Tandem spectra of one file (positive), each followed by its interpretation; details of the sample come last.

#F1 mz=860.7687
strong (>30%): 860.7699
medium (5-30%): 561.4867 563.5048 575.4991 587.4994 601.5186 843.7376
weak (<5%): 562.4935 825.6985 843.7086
Ion formula C54H102NO6+; adduct and structure open. Class: Glycerolipids. (p = 1.00). Retention time: 8.9 min.
Peak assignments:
  561.4867 C36H65O4+
  562.4935 C36H66O4+•
  563.5048 C36H67O4+
  601.5186 C39H69O4+
  860.7699 C54H102NO6+ (precursor)

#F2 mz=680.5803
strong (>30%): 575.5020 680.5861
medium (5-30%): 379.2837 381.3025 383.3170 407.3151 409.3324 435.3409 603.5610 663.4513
Ion formula C41H78NO6+; adduct and structure open. Class: Glycerolipids. (p = 0.99). Retention time: 8.5 min.
Peak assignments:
  379.2837 C23H39O4+
  381.3025 C23H41O4+
  383.3170 C23H43O4+
  407.3151 C25H43O4+
  409.3324 C25H45O4+
  575.5020 C37H67O4+
  680.5861 C41H78NO6+ (precursor)

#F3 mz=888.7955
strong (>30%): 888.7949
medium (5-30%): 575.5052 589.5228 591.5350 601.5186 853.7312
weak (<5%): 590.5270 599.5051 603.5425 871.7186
Precursor ion composition C56H106NO6+; no structure assigned. Retention time: 8.9 min.
Peak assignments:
  575.5052 C37H67O4+
  589.5228 C38H69O4+
  591.5350 C38H71O4+
  601.5186 C39H69O4+
  888.7949 C56H106NO6+ (precursor)

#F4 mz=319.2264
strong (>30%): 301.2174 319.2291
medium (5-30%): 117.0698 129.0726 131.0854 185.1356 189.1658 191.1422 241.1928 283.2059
Ion formula C20H31O3+; adduct and structure open. (p = 1.00). Retention time: 8.5 min.
Peak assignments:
  117.0698 C9H9+
  131.0854 C10H11+
  283.2059 C20H27O+
  301.2174 C20H29O2+
  319.2291 C20H31O3+ (precursor)
Chance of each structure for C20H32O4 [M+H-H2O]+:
  11-deoxy Prostaglandin E2, CCCCCC(O)C=CC1CCC(=O)C1CC=CCCCC(=O)O, p=16%
  9-Deoxy-delta12-PGD2, CCCCCC(O)CC=C1C(=O)CCC1CC=CCCCC(=O)O, p=3%
  none of these, p=81%

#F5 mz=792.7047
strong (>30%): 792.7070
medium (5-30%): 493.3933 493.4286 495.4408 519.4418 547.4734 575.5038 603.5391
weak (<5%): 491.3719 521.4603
Level 3: TG 46:2 | C49H90O6 | [M+NH4]+. Sum composition; the individual chains are not resolved. Retention time: 8.7 min.
Peak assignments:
  493.3933 C30H53O5+
  493.4286 C31H57O4+
  495.4408 C31H59O4+
  519.4418 C33H59O4+
  521.4603 C33H61O4+
  547.4734 C35H63O4+
  575.5038 C37H67O4+
  603.5391 C39H71O4+
  792.7070 C49H94NO6+ (precursor)

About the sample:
Species named by the depositors: Homo sapiens/Rattus norvegicus
Method: QTOF positive mode
Dataset: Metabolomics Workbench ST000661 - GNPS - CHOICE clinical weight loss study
